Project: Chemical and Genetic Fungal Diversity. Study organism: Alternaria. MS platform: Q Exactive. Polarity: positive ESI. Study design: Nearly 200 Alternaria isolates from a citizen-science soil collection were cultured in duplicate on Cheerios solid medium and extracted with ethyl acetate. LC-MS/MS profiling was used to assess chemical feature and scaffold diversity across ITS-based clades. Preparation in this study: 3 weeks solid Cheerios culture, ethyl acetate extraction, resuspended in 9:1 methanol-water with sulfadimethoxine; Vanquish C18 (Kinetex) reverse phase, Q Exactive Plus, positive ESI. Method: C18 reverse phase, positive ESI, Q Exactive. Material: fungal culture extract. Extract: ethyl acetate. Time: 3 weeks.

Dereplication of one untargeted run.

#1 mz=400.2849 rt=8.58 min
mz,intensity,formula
400.2865,100,C25H38NO3+ precursor
382.2750,80,C25H36NO2+ (loss of H2O)
200.0918,77,
201.1638,65,C15H21+ (loss of C10H17NO3)
156.1020,63,C8H14NO2+
187.1482,26,C14H19+
145.1012,23,C11H13+
182.1176,22,C10H16NO2+
203.1794,20,C15H23+ (loss of C10H15NO3)
149.1325,17,C11H17+
168.1019,17,C9H14NO2+
219.2107,16,C16H27+ (loss of C9H11NO3)
196.1333,16,C11H18NO2+
119.0856,16,C9H11+
Result: Ion C25H38NO3+, likely [M+H]+ of C25H37NO3; structure open. Confidence 0.92.
Structure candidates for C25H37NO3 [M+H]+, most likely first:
42% CC=C(C)C1C(C)=CC2CCCC(C)C2C1C(=O)C1=C(O)C(C(C)C)N(C)C1=O
4% CC=C(C)C1C(C)=CC2CCCC(C)C2C1C(O)=C1C(=O)NC(C(C)CC)C1=O (in silico)
54% other

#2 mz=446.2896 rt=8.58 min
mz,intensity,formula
214.1074,100,C10H16NO4+
69.0700,98,C5H9+
161.1325,76,C12H17+
428.2773,47,
168.1019,36,C9H14NO2+
410.2688,34,C26H36NO3+ (loss of 2 H2O)
83.0855,30,C6H11+
105.0700,26,C8H9+
261.1848,25,C17H25O2+ (loss of C9H15NO3)
57.0702,23,C4H9+
427.3102,21,
170.1176,19,C9H16NO2+
95.0856,17,C7H11+
285.1852,16,C19H25O2+ (loss of C7H15NO3)
Result: Ion formula C26H40NO5+; adduct and structure open. Confidence 1.00.

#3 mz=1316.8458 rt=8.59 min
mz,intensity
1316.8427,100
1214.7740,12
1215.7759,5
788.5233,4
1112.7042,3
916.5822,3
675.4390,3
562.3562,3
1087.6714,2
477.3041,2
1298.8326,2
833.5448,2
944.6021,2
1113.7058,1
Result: Not annotated.

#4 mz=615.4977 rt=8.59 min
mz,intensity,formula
615.4990,100,C39H67O5+ precursor
81.0699,50,C6H9+
95.0856,49,C7H11+
109.1013,31,C8H13+
67.0544,28,C5H7+
121.1012,24,C9H13+
93.0699,22,C7H9+
69.0700,21,C5H9+
135.1169,20,C10H15+
107.0856,20,C8H11+
123.1169,19,C9H15+
149.1326,19,C11H17+
83.0855,17,C6H11+
133.1012,16,C10H13+
Result: Ion formula C39H67O5+; adduct and structure open. Likely class: Glycerolipids. Confidence 0.99.

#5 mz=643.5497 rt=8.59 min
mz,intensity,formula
95.0855,100,C7H11+
253.2527,90,C17H33O+
83.0855,86,C6H11+
109.1012,83,C8H13+
69.0700,77,C5H9+
97.1012,76,C7H13+
57.0702,75,C4H9+
71.0856,65,C5H11+
123.1168,59,C9H15+
81.0699,59,C6H9+
137.1325,57,C10H17+
313.2737,56,C19H37O3+
295.2631,56,C19H35O2+
111.1169,55,C8H15+
Result: Ion formula C38H75O7+; adduct and structure open. Another ion of the same compound would help confirm this. Confidence 0.95.

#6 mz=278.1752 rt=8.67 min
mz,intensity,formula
278.1751,100,C16H24NO3+ precursor
140.0343,14,C6H6NO3+ (loss of C10H18)
154.0499,5,C7H8NO3+ (loss of C9H16)
208.0968,3,C11H14NO3+ (loss of C5H10)
182.0813,3,C9H12NO3+ (loss of C7H12)
81.0699,3,C6H9+ (loss of C10H15NO3)
95.0856,3,C7H11+ (loss of C9H13NO3)
97.1012,2,C7H13+ (loss of C9H11NO3)
67.0544,2,C5H7+
109.1013,2,C8H13+ (loss of C8H11NO3)
168.0656,1,C8H10NO3+ (loss of C8H14)
69.0700,1,C5H9+
123.1169,1,C9H15+ (loss of C7H9NO3)
93.0699,1,C7H9+ (loss of C9H15NO3)
Result: Ion C16H24NO3+, likely [M+H]+ of C16H23NO3; structure open. Confidence 0.91.
Structure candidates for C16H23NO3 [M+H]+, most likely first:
33% Cordypyridone B, C=CC1(C)CC(C)CC(C)C1c1c(O)ccn(O)c1=O
16% CC1CC(C)C2c3c(ccn(O)c3=O)OC(C)C2(C)C1
12% C=CCC1CC(C)CC(C)C1c1c(O)ccn(O)c1=O
10% Hypocrellutin A, CC1CC(C)C2c3c(ccn(O)c3=O)OC(C)(C1)C2C
29% other

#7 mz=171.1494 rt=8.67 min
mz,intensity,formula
171.1493,100,C9H19N2O+ precursor
89.0710,64,C3H9N2O+ (loss of C6H10)
72.0445,30,C3H6NO+ (loss of C6H13N)
130.0500,16,
84.0444,11,C4H6NO+ (loss of C5H13N)
83.0856,9,C6H11+ (loss of C3H8N2O)
130.0648,5,
111.0442,4,
55.0546,4,C4H7+ (loss of C5H12N2O)
125.0597,3,
153.0910,3,
109.1012,3,C8H13+ (loss of CH6N2O)
100.1122,2,
111.0805,2,
Result: Ion C9H19N2O+, likely [M+H]+ of C9H18N2O; structure open. Confidence 0.94.
Structure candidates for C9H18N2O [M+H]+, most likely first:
14% 3-Cyclohexyl-1,1-dimethylurea, CN(C)C(=O)NC1CCCCC1
86% other

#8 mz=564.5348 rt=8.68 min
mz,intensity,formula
308.2947,100,C20H38NO+
62.0603,32,C2H8NO+
326.3053,29,C20H40NO2+
282.2792,26,C18H36NO+
309.3012,10,
300.2897,7,C18H38NO2+
327.3087,3,
283.2866,2,
Result: Ion C36H70NO3+, likely [M+H]+ of C36H69NO3; structure open. Likely class: Fatty Acyls. Confidence 0.92.
Structure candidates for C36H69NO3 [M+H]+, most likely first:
19% N-hexadecanoyl-N-(2-hydroxyethyl)octadec-9-enamide, CCCCCCCCC=CCCCCCCCC(=O)N(CCO)C(=O)CCCCCCCCCCCCCCC
10% CCCCCCCCC=CCCCCCCCC(=O)NCCOC(=O)CCCCCCCCCCCCCCC (in silico)
7% CCCCCCCCC=CCCCCCCCC(=O)OCCNC(=O)CCCCCCCCCCCCCCC (in silico)
64% other

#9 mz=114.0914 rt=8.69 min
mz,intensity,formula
114.0914,100,C6H12NO+ precursor
69.0336,12,C4H5O+ (loss of C2H7N)
69.0700,5,C5H9+ (loss of CH3NO)
96.0809,4,C6H10N+ (loss of H2O)
79.0543,4,C6H7+ (loss of H2O + NH3)
97.0649,2,C6H9O+ (loss of NH3)
68.0496,2,C4H6N+ (loss of C2H6O)
72.0807,2,C4H10N+ (loss of C2H2O)
70.0370,2,
55.0545,1,C4H7+ (loss of C2H5NO)
86.0601,1,C4H8NO+ (loss of C2H4)
86.0964,1,C5H12N+ (loss of CO)
70.0289,1,C3H4NO+ (loss of C3H8)
67.0545,1,C5H7+ (loss of CH5NO)
Result: Ion formula C6H12NO+; adduct and structure open. Confidence 1.00.

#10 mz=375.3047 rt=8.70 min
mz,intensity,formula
375.3045,100,C28H39+ precursor
69.0700,36,C5H9+
249.1639,27,C19H21+ (loss of C9H18)
250.1710,17,C19H22+•
251.1792,17,C19H23+ (loss of C9H16)
83.0856,10,C6H11+
157.1013,9,C12H13+
223.1481,8,C17H19+ (loss of C11H20)
235.1481,7,C18H19+ (loss of C10H20)
209.1327,6,C16H17+ (loss of C12H22)
57.0702,6,C4H9+
195.1169,5,C15H15+ (loss of C13H24)
211.1480,4,C16H19+ (loss of C12H20)
81.0700,4,C6H9+
Result: Ion formula C28H39+; adduct and structure open. Confidence 1.00.

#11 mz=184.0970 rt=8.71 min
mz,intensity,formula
184.0968,100,C9H14NO3+ precursor
139.0754,35,C8H11O2+ (loss of CH3NO)
125.0597,24,C7H9O2+ (loss of C2H5NO)
167.0703,22,C9H11O3+ (loss of NH3)
166.0861,11,C9H12NO2+ (loss of H2O)
142.0499,5,C6H8NO3+ (loss of C3H6)
157.0859,4,C8H13O3+ (loss of HCN)
142.0863,4,C7H12NO2+ (loss of C2H2O)
97.0648,3,C6H9O+ (loss of C3H5NO2)
141.9833,3,
121.0648,3,C8H9O+ (loss of CH5NO2)
111.0804,2,C7H11O+ (loss of C2H3NO2)
124.0757,2,C7H10NO+ (loss of C2H4O2)
72.0808,2,C4H10N+ (loss of C5H4O3)
Result: Ion C9H14NO3+, likely [M+H]+ of C9H13NO3; structure open. Confidence 0.92.
Structure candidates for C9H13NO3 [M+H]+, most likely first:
15% 3-Aipta, CC(=O)C1=C(O)C(C(C)C)NC1=O
85% other

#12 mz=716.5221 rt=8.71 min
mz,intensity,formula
306.2791,100,C20H36NO+
313.2736,41,C19H37O3+
282.2792,21,C18H36NO+
307.2824,13,
337.2737,6,C21H37O3+
57.0702,6,C4H9+
71.0856,5,C5H11+
95.0855,5,C7H11+
314.2771,5,
81.0699,4,
85.1012,3,
109.1012,3,
83.0855,3,
69.0700,3,
Result: Ion formula C39H75NO8P+; adduct and structure open. Likely class: Glycerophospholipids. Confidence 0.96.
